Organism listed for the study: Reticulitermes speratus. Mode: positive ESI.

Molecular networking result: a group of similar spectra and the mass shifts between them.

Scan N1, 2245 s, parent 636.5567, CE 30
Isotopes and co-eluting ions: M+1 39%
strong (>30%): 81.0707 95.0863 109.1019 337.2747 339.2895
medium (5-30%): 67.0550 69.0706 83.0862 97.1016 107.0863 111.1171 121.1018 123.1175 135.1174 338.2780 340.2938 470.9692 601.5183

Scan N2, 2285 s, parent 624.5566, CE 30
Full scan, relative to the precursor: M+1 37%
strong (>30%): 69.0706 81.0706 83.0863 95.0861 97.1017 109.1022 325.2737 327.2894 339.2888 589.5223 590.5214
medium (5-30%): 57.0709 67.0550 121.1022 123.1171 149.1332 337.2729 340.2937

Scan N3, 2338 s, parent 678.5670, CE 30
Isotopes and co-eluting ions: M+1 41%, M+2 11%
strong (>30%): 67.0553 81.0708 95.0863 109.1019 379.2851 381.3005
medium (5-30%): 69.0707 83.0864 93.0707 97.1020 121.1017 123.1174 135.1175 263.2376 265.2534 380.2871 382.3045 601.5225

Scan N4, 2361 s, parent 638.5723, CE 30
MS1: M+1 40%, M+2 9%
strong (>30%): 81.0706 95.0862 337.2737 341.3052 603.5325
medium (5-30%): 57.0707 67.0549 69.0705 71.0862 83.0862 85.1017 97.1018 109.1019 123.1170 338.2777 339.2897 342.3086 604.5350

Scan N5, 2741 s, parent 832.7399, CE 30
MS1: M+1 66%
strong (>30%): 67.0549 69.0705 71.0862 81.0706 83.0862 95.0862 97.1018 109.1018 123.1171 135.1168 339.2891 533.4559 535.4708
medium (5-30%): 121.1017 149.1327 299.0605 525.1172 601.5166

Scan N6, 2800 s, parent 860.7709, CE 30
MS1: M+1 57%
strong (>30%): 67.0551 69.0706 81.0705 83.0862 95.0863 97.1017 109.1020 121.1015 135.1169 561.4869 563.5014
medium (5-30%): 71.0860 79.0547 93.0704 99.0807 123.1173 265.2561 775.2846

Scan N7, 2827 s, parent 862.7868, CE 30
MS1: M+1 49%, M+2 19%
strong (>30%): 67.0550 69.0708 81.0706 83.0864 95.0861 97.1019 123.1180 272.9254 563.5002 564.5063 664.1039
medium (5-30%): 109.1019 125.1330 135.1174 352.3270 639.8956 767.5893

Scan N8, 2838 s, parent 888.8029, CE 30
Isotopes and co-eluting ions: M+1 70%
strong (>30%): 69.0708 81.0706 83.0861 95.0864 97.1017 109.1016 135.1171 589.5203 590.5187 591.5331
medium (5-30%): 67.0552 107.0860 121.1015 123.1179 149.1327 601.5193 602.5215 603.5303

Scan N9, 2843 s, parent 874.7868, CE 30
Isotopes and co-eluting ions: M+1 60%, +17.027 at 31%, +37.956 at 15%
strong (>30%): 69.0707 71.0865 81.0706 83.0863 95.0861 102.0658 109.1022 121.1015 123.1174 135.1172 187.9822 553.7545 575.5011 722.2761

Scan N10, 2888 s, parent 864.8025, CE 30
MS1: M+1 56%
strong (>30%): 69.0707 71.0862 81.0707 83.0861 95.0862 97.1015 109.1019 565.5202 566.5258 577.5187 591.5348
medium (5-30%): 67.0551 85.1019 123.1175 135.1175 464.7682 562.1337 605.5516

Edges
N6 vs N5: delta m/z 28.0310, +C2H4
N8 vs N6: delta m/z 28.0320, +C2H4
N7 vs N6: delta m/z 2.0159, +H2
N9 vs N6: delta m/z 14.0159, +CH2
N8 vs N1: delta m/z 252.2462, +C17H32O
N8 vs N10: delta m/z 24.0004, +C2
N8 vs N2: delta m/z 264.2463, +C18H32O
N3 vs N1: delta m/z 42.0103, +C2H2O
N4 vs N1: delta m/z 2.0156, +H2

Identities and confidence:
N5: Likely formula C52H94O6 ([M+NH4]+, ion C52H98NO6+).
N6: Likely formula C54H98O6 ([M+NH4]+, ion C54H102NO6+). Likely class: Glycerolipids.
N8: Peaks explained: 589.5203 C38H69O4+, 95.0864 C7H11+, 81.0706 C6H9+. Level 3: TG 53:3 | C56H102O6 | [M+NH4]+.
N7: Best ion formula, uncertain: C54H104NO6+.
N9: Best ion formula, uncertain: C55H104NO6+.
N1: Level 3: DG 18:1_18:2 | C39H70O5 | [M+NH4]+.
N10: Fragments: 591.5348 C38H71O4+, 565.5202 C36H69O4+, 109.1019 C8H13+, 95.0862 C7H11+, 81.0707 C6H9+, 71.0862 C5H11+. triacylglycerol; TG 51:1; C54H102O6; [M+NH4]+.
N2: DG 35:2, C38H70O5, [M+NH4]+; diacylglycerol by its class-specific fragments.
N3: Best ion formula, uncertain: C41H76NO6+.
N4: Likely formula C39H72O5 ([M+NH4]+, ion C39H76NO5+).
